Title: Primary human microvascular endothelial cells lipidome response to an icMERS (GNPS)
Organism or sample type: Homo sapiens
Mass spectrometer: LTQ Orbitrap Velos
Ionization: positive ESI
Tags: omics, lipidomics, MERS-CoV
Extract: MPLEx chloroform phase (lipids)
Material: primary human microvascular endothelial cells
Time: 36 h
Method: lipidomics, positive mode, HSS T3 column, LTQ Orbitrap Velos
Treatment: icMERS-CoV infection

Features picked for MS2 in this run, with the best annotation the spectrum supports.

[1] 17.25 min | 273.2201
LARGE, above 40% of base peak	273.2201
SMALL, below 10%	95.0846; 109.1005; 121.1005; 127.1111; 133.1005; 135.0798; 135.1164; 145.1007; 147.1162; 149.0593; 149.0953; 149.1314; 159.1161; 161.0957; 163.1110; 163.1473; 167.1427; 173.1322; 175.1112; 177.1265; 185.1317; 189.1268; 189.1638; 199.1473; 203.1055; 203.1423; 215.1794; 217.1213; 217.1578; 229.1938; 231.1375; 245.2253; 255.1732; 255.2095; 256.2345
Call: Composition C19H29O+; not identified further. Confidence 1.00.
Assigned peaks: 95.0846 = C7H11+ | 109.1005 = C8H13+ | 121.1005 = C9H13+ | 127.1111 = C8H15O+ | 133.1005 = C10H13+ | 135.0798 = C9H11O+ | 135.1164 = C10H15+ | 145.1007 = C11H13+ | 147.1162 = C11H15+ | 149.0953 = C10H13O+ | 149.1314 = C11H17+ | 159.1161 = C12H15+ | 161.0957 = C11H13O+ | 163.1110 = C11H15O+ | 163.1473 = C12H19+ | 167.1427 = C11H19O+ | 173.1322 = C13H17+ | 175.1112 = C12H15O+ (C7H14 lost) | 177.1265 = C12H17O+ (C7H12 lost) | 185.1317 = C14H17+ (C5H12O lost) | 189.1268 = C13H17O+ (C6H12 lost) | 189.1638 = C14H21+ (C5H8O lost) | 199.1473 = C15H19+ (C4H10O lost) | 203.1423 = C14H19O+ (C5H10 lost) | 215.1794 = C16H23+ (C3H6O lost) | 217.1578 = C15H21O+ (C4H8 lost) | 229.1938 = C17H25+ (C2H4O lost) | 245.2253 = C18H29+ (CO lost) | 255.2095 = C19H27+ (H2O lost) | 273.2201 = precursor

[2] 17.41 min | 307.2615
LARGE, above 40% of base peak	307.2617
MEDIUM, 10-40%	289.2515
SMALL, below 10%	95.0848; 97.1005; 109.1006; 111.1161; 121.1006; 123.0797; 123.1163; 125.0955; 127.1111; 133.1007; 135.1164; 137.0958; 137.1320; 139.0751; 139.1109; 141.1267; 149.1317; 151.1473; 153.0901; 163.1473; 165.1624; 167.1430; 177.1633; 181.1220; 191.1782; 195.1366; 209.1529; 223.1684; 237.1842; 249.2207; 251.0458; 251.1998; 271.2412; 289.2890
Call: Composition C20H35O2+; not identified further. Confidence 1.00.
Assigned peaks: 95.0848 = C7H11+ | 97.1005 = C7H13+ | 109.1006 = C8H13+ | 111.1161 = C8H15+ | 121.1006 = C9H13+ | 123.0797 = C8H11O+ | 123.1163 = C9H15+ | 125.0955 = C8H13O+ | 127.1111 = C8H15O+ | 133.1007 = C10H13+ | 135.1164 = C10H15+ | 137.0958 = C9H13O+ | 137.1320 = C10H17+ | 139.0751 = C8H11O2+ | 139.1109 = C9H15O+ | 141.1267 = C9H17O+ | 149.1317 = C11H17+ | 151.1473 = C11H19+ | 153.0901 = C9H13O2+ | 163.1473 = C12H19+ | 165.1624 = C12H21+ | 167.1430 = C11H19O+ | 177.1633 = C13H21+ | 181.1220 = C11H17O2+ | 191.1782 = C14H23+ | 195.1366 = C12H19O2+ | 209.1529 = C13H21O2+ (C7H14 lost) | 223.1684 = C14H23O2+ (C6H12 lost) | 237.1842 = C15H25O2+ (C5H10 lost) | 249.2207 = C17H29O+ (C3H6O lost) | 251.1998 = C16H27O2+ (C4H8 lost) | 271.2412 = C20H31+ (2 H2O lost) | 289.2515 = C20H33O+ (H2O lost) | 307.2617 = precursor

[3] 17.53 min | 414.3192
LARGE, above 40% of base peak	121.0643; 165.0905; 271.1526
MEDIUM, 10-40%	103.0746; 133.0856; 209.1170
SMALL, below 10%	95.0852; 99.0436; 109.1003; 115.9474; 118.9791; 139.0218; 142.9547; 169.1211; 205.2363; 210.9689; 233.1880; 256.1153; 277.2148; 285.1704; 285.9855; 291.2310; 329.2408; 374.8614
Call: Ion C23H44NO5+, likely [M+NH4]+ of C23H40O5; structure open. Confidence 0.95.
Assigned peaks: 95.0852 = C7H11+ | 99.0436 = C5H7O2+ | 103.0746 = C5H11O2+ | 109.1003 = C8H13+ | 121.0643 = C8H9O+ | 165.0905 = C10H13O2+ | 169.1211 = C10H17O2+ | 209.1170 = C12H17O3+ | 271.1526 = C14H23O5+
Ranked candidates for C23H40O5 [M+NH4]+: CCCCCCC(C)(C)c1ccc(OCCOCCOCCOCCO)cc1 (0.16) | something else (0.84)

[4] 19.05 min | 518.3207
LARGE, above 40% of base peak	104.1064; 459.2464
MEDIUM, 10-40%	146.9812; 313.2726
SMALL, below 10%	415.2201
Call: C24H50NO7P, seen as [M+Na]+: LPC 16:0. Belongs to lysophosphatidylcholine.
Assigned peaks: 104.1064 = C5H14NO+ | 146.9812 = C2H5NaO4P+ | 313.2726 = C19H37O3+ | 415.2201 = C19H37NaO6P+ | 459.2464 = C21H41NaO7P+ (C3H9N lost)

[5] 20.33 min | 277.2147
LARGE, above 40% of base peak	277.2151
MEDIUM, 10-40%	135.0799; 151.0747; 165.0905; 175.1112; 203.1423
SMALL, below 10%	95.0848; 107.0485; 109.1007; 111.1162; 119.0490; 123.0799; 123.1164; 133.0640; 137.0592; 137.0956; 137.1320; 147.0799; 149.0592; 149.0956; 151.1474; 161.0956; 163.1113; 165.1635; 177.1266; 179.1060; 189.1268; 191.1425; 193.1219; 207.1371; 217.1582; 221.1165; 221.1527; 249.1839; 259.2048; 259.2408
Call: Ion C18H29O2+, likely [M+H]+ of C18H28O2; structure open. Confidence 0.96.
Assigned peaks: 95.0848 = C7H11+ | 107.0485 = C7H7O+ | 109.1007 = C8H13+ | 111.1162 = C8H15+ | 119.0490 = C8H7O+ | 123.0799 = C8H11O+ | 123.1164 = C9H15+ | 133.0640 = C9H9O+ | 135.0799 = C9H11O+ | 137.0592 = C8H9O2+ | 137.0956 = C9H13O+ | 137.1320 = C10H17+ | 147.0799 = C10H11O+ | 149.0592 = C9H9O2+ | 149.0956 = C10H13O+ | 151.0747 = C9H11O2+ | 151.1474 = C11H19+ | 161.0956 = C11H13O+ | 163.1113 = C11H15O+ | 165.0905 = C10H13O2+ | 165.1635 = C12H21+ | 175.1112 = C12H15O+ | 177.1266 = C12H17O+ | 179.1060 = C11H15O2+ (C7H14 lost) | 189.1268 = C13H17O+ (C5H12O lost) | 191.1425 = C13H19O+ (C5H10O lost) | 193.1219 = C12H17O2+ (C6H12 lost) | 203.1423 = C14H19O+ (C4H10O lost) | 207.1371 = C13H19O2+ (C5H10 lost) | 217.1582 = C15H21O+ (C3H8O lost) | 221.1527 = C14H21O2+ (C4H8 lost) | 249.1839 = C16H25O2+ (C2H4 lost) | 259.2048 = C18H27O+ (H2O lost) | 277.2151 = precursor

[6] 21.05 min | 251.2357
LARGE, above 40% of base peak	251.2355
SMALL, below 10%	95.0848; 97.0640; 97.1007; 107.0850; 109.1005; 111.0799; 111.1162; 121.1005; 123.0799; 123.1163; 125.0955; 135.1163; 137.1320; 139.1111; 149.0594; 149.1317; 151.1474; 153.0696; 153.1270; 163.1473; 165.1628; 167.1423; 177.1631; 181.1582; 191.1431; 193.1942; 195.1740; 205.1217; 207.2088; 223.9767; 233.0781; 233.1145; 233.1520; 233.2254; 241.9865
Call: Composition C17H31O+; not identified further. Confidence 0.99.
Assigned peaks: 95.0848 = C7H11+ | 97.0640 = C6H9O+ | 97.1007 = C7H13+ | 107.0850 = C8H11+ | 109.1005 = C8H13+ | 111.0799 = C7H11O+ | 111.1162 = C8H15+ | 121.1005 = C9H13+ | 123.0799 = C8H11O+ | 123.1163 = C9H15+ | 125.0955 = C8H13O+ | 135.1163 = C10H15+ | 137.1320 = C10H17+ | 139.1111 = C9H15O+ | 149.1317 = C11H17+ | 151.1474 = C11H19+ | 153.1270 = C10H17O+ (C7H14 lost) | 163.1473 = C12H19+ (C5H12O lost) | 165.1628 = C12H21+ (C5H10O lost) | 167.1423 = C11H19O+ (C6H12 lost) | 177.1631 = C13H21+ (C4H10O lost) | 181.1582 = C12H21O+ (C5H10 lost) | 193.1942 = C14H25+ (C3H6O lost) | 195.1740 = C13H23O+ (C4H8 lost) | 233.2254 = C17H29+ (H2O lost) | 251.2355 = precursor

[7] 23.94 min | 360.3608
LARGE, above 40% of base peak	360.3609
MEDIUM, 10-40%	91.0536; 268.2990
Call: [M]+ of C25H46N: Cetalkonium, CCCCCCCCCCCCCCCC[N+](C)(C)Cc1ccccc1, or an isomer much like it. Class: Benzene and substituted derivatives. Confidence 0.93.
Assigned peaks: 91.0536 = C7H7+ | 268.2990 = C18H38N+ (C7H8 lost) | 360.3609 = precursor
Ranked candidates for C25H46N [M]+: Cetalkonium, CCCCCCCCCCCCCCCC[N+](C)(C)Cc1ccccc1 (0.93) | something else (0.07)

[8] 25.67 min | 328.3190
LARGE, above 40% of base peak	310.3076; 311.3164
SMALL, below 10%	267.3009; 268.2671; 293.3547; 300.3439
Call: Composition C20H42NO2+; not identified further. Confidence 0.99.
Ranked candidates for C20H41NO2 [M+H]+: N,N-Dimethylsphingosine, CCCCCCCCCCCCCC=CC(O)C(CO)N(C)C (0.20) | 6-(tetradecylamino)hexanoic acid, CCCCCCCCCCCCCCNCCCCCC(=O)O (0.09) | NAE 18:0, CCCCCCCCCCCCCCCCCC(=O)NCCO (0.09) | something else (0.62)

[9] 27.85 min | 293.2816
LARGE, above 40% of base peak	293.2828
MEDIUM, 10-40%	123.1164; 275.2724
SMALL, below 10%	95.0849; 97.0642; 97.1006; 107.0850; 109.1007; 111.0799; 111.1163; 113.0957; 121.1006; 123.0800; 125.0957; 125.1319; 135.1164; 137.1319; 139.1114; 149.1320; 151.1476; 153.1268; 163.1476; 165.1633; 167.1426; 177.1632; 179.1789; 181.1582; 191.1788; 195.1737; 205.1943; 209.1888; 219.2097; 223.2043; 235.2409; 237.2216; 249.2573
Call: Composition C20H37O+; not identified further. Confidence 1.00.
Assigned peaks: 95.0849 = C7H11+ | 97.0642 = C6H9O+ | 97.1006 = C7H13+ | 107.0850 = C8H11+ | 109.1007 = C8H13+ | 111.0799 = C7H11O+ | 111.1163 = C8H15+ | 113.0957 = C7H13O+ | 121.1006 = C9H13+ | 123.0800 = C8H11O+ | 123.1164 = C9H15+ | 125.0957 = C8H13O+ | 125.1319 = C9H17+ | 135.1164 = C10H15+ | 137.1319 = C10H17+ | 139.1114 = C9H15O+ | 149.1320 = C11H17+ | 151.1476 = C11H19+ | 153.1268 = C10H17O+ | 163.1476 = C12H19+ | 165.1633 = C12H21+ | 167.1426 = C11H19O+ | 177.1632 = C13H21+ | 179.1789 = C13H23+ | 181.1582 = C12H21O+ | 191.1788 = C14H23+ | 195.1737 = C13H23O+ (C7H14 lost) | 205.1943 = C15H25+ (C5H12O lost) | 209.1888 = C14H25O+ (C6H12 lost) | 219.2097 = C16H27+ (C4H10O lost) | 223.2043 = C15H27O+ (C5H10 lost) | 235.2409 = C17H31+ (C3H6O lost) | 249.2573 = C18H33+ (C2H4O lost) | 275.2724 = C20H35+ (H2O lost) | 293.2828 = precursor

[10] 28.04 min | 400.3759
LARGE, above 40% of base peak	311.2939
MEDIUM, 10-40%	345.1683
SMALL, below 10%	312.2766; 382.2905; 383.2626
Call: Composition C24H50NO3+; not identified further. Confidence 0.96.
Assigned peaks: 311.2939 = C20H39O2+ (C4H11NO lost)

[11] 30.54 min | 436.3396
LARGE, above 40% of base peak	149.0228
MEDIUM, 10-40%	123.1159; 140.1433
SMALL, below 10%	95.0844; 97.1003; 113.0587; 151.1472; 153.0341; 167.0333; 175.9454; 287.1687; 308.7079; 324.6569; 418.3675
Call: Composition C26H46NO4+; not identified further. Confidence 0.97.
Assigned peaks: 95.0844 = C7H11+ | 97.1003 = C7H13+ | 113.0587 = C6H9O2+ | 123.1159 = C9H15+ | 149.0228 = C8H5O3+ | 151.1472 = C11H19+ | 167.0333 = C8H7O4+
Ranked candidates for C26H42O4 [M+NH4]+: Dinonyl phthalate, CCCCCCCCCOC(=O)c1ccccc1C(=O)OCCCCCCCCC (0.11) | 2-octadecoxycarbonylbenzoic acid, CCCCCCCCCCCCCCCCCCOC(=O)c1ccccc1C(=O)O (0.06) | bis(2-ethylheptyl) benzene-1,2-dicarboxylate, CCCCCC(CC)COC(=O)c1ccccc1C(=O)OCC(CC)CCCCC (0.05) | Octyl decyl phthalate, CCCCCCCCCCOC(=O)c1ccccc1C(=O)OCCCCCCCC (0.04) | 2-(16-methylheptadecan-7-yloxycarbonyl)benzoic acid, CCCCCCC(CCCCCCCCC(C)C)OC(=O)c1ccccc1C(=O)O (0.04) | something else (0.70)

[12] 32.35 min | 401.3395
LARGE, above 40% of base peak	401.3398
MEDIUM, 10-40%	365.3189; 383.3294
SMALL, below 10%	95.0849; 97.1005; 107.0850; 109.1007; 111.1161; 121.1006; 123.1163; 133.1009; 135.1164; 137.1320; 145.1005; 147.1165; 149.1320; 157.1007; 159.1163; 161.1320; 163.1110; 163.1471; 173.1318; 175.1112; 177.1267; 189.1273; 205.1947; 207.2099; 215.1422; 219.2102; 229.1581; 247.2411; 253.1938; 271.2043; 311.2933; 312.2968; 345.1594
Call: Composition C27H45O2+; not identified further. Class: Steroids and steroid derivatives. Confidence 1.00.
Assigned peaks: 95.0849 = C7H11+ | 97.1005 = C7H13+ | 107.0850 = C8H11+ | 109.1007 = C8H13+ | 111.1161 = C8H15+ | 121.1006 = C9H13+ | 123.1163 = C9H15+ | 133.1009 = C10H13+ | 135.1164 = C10H15+ | 137.1320 = C10H17+ | 145.1005 = C11H13+ | 147.1165 = C11H15+ | 149.1320 = C11H17+ | 157.1007 = C12H13+ | 159.1163 = C12H15+ | 161.1320 = C12H17+ | 163.1110 = C11H15O+ | 163.1471 = C12H19+ | 173.1318 = C13H17+ | 175.1112 = C12H15O+ | 177.1267 = C12H17O+ | 189.1273 = C13H17O+ | 205.1947 = C15H25+ | 207.2099 = C15H27+ | 215.1422 = C15H19O+ | 219.2102 = C16H27+ | 229.1581 = C16H21O+ | 247.2411 = C18H31+ | 271.2043 = C19H27O+ | 311.2933 = C20H39O2+ (C7H6 lost) | 365.3189 = C27H41+ (2 H2O lost) | 383.3294 = C27H43O+ (H2O lost) | 401.3398 = precursor

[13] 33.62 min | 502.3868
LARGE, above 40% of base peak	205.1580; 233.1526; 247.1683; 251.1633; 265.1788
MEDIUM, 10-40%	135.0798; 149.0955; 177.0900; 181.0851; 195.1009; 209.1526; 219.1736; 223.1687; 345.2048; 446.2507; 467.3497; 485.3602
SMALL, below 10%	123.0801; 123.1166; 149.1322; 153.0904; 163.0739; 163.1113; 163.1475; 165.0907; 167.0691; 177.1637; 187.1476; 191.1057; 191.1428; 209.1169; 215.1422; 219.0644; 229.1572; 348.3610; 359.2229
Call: The ion is best explained as C31H52NO4+.
Assigned peaks: 123.0801 = C8H11O+ | 123.1166 = C9H15+ | 135.0798 = C9H11O+ | 149.0955 = C10H13O+ | 149.1322 = C11H17+ | 153.0904 = C9H13O2+ | 163.0739 = C10H11O2+ | 163.1113 = C11H15O+ | 163.1475 = C12H19+ | 165.0907 = C10H13O2+ | 167.0691 = C9H11O3+ | 177.0900 = C11H13O2+ | 177.1637 = C13H21+ | 181.0851 = C10H13O3+ | 187.1476 = C14H19+ | 191.1057 = C12H15O2+ | 191.1428 = C13H19O+ | 195.1009 = C11H15O3+ | 205.1580 = C14H21O+ | 209.1169 = C12H17O3+ | 209.1526 = C13H21O2+ | 215.1422 = C15H19O+ | 219.0644 = C12H11O4+ | 219.1736 = C15H23O+ | 223.1687 = C14H23O2+ | 229.1572 = C16H21O+ | 233.1526 = C15H21O2+ | 247.1683 = C16H23O2+ | 251.1633 = C15H23O3+ | 265.1788 = C16H25O3+ | 345.2048 = C21H29O4+ | 348.3610 = C24H46N+ | 467.3497 = C31H47O3+ (H2O + NH3 lost) | 485.3602 = C31H49O4+ (NH3 lost)

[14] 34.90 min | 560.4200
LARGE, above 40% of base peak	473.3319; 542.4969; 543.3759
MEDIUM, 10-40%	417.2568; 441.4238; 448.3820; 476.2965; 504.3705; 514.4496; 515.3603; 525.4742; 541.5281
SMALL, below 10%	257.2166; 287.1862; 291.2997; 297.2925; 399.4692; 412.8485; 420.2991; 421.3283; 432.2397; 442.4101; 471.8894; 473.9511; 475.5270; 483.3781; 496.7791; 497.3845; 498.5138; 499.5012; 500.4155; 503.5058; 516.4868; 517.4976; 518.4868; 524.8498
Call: Not annotated.

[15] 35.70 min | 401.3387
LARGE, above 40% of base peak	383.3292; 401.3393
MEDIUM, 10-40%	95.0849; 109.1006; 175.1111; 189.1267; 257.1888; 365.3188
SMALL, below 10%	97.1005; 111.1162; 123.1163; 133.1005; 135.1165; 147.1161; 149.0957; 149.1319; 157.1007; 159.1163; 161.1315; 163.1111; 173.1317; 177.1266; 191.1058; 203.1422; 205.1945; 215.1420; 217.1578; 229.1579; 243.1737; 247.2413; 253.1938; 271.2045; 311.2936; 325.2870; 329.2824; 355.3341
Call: Composition C27H45O2+; not identified further. Class: Steroids and steroid derivatives. Confidence 0.99.
Assigned peaks: 95.0849 = C7H11+ | 97.1005 = C7H13+ | 109.1006 = C8H13+ | 111.1162 = C8H15+ | 123.1163 = C9H15+ | 133.1005 = C10H13+ | 135.1165 = C10H15+ | 147.1161 = C11H15+ | 149.0957 = C10H13O+ | 149.1319 = C11H17+ | 157.1007 = C12H13+ | 159.1163 = C12H15+ | 161.1315 = C12H17+ | 163.1111 = C11H15O+ | 173.1317 = C13H17+ | 175.1111 = C12H15O+ | 177.1266 = C12H17O+ | 189.1267 = C13H17O+ | 191.1058 = C12H15O2+ | 203.1422 = C14H19O+ | 205.1945 = C15H25+ | 215.1420 = C15H19O+ | 217.1578 = C15H21O+ | 229.1579 = C16H21O+ | 243.1737 = C17H23O+ | 247.2413 = C18H31+ | 257.1888 = C18H25O+ | 271.2045 = C19H27O+ | 311.2936 = C20H39O2+ (C7H6 lost) | 325.2870 = C24H37+ (C3H8O2 lost) | 329.2824 = C23H37O+ (C4H8O lost) | 355.3341 = C26H43+ (CH2O2 lost) | 365.3188 = C27H41+ (2 H2O lost) | 383.3292 = C27H43O+ (H2O lost) | 401.3393 = precursor

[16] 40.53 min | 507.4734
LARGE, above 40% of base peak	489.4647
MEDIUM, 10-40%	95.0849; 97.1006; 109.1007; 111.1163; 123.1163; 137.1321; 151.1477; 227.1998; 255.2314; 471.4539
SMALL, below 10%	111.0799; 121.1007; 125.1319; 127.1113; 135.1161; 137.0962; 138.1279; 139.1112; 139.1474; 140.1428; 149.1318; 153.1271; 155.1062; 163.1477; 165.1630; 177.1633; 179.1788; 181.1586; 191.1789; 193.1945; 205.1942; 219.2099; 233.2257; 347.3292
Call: Composition C33H63O3+; not identified further. Confidence 0.98.
Assigned peaks: 95.0849 = C7H11+ | 97.1006 = C7H13+ | 109.1007 = C8H13+ | 111.0799 = C7H11O+ | 111.1163 = C8H15+ | 121.1007 = C9H13+ | 123.1163 = C9H15+ | 125.1319 = C9H17+ | 127.1113 = C8H15O+ | 137.1321 = C10H17+ | 139.1112 = C9H15O+ | 149.1318 = C11H17+ | 151.1477 = C11H19+ | 163.1477 = C12H19+ | 165.1630 = C12H21+ | 177.1633 = C13H21+ | 191.1789 = C14H23+ | 193.1945 = C14H25+ | 205.1942 = C15H25+ | 227.1998 = C14H27O2+ | 255.2314 = C16H31O2+ | 471.4539 = C33H59O+ (2 H2O lost) | 489.4647 = C33H61O2+ (H2O lost)

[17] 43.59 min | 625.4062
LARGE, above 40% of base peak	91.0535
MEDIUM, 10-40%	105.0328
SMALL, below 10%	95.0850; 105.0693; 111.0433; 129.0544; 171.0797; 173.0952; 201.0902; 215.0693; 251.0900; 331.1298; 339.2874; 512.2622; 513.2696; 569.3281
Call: Composition C38H57O7+; not identified further. This ion alone may not settle the call. Confidence 0.92.
Assigned peaks: 91.0535 = C7H7+ | 105.0328 = C7H5O+ | 111.0433 = C6H7O2+ | 171.0797 = C12H11O+ | 201.0902 = C13H13O2+ | 339.2874 = C21H39O3+

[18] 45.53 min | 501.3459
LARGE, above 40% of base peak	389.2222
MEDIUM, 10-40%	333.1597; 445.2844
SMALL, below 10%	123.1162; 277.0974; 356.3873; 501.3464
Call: Ion C31H50O3P+, likely [M+H]+ of C31H49O3P; structure open. Class: Benzene and substituted derivatives. Confidence 0.97.
Assigned peaks: 333.1597 = C19H26O3P+ | 389.2222 = C23H34O3P+ | 445.2844 = C27H42O3P+ (C4H8 lost) | 501.3464 = precursor
